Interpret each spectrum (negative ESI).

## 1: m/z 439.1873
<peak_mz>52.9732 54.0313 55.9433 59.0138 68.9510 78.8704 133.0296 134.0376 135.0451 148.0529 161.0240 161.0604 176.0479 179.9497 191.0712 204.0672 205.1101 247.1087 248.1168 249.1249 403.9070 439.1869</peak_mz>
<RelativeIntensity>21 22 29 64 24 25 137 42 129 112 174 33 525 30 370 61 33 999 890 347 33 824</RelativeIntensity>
<label>"" "" "" "C2H3O2-" "" "" "C8H5O2-" "" "C8H7O2-" "C9H8O2-•" "C9H5O3-" "" "C10H8O3-•" "" "C11H11O3-" "C11H10NO3-" "" "C13H15N2O3-" "C13H16N2O3-•" "C13H17N2O3-" "" "C24H27N2O6- precursor"</label>
Call: The ion is C24H27N2O6-. Likely class: Cinnamic acids and derivatives. Collision energy 27.5.

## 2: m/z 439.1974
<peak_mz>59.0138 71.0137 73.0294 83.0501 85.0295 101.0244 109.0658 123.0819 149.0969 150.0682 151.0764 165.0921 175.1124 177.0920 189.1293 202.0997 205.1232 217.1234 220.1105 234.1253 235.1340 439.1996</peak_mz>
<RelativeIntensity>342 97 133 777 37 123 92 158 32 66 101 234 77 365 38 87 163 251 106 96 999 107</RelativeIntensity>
<label>"C2H3O2-" "C3H3O2-" "C3H5O2-" "C5H7O-" "" "C4H5O3-" "C7H9O-" "C8H11O-" "" "" "C9H11O2-" "C10H13O2-" "C12H15O-" "C11H13O2-" "" "" "C13H17O2-" "C14H17O2-" "C13H16O3-•" "" "C14H19O3-" "C22H31O9- precursor"</label>
Call: Ion C22H31O9-, likely [M-H]- of C22H32O9; structure open. Collision energy 27.5.

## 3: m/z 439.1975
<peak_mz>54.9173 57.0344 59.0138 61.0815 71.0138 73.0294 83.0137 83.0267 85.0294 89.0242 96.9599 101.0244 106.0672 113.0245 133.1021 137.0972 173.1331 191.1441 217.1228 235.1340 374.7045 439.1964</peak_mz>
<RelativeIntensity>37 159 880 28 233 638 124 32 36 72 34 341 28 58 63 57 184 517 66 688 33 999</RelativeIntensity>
<label>"" "C3H5O-" "C2H3O2-" "" "C3H3O2-" "C3H5O2-" "C4H3O2-" "" "C4H5O2-" "C3H5O3-" "" "C4H5O3-" "" "C5H5O3-" "C10H13-" "C9H13O-" "C13H17-" "C13H19O-" "C14H17O2-" "C14H19O3-" "" "C22H31O9- precursor"</label>
Call: Ion C22H31O9-, likely [M-H]- of C22H32O9; structure open. Collision energy 27.5.

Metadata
Species named by the depositors: Selaginella moellendorffii
Acquired on: Q Exactive
Study: Reference metabolome of Selaginella moellendorffii, several tissues, redundant spectra removed
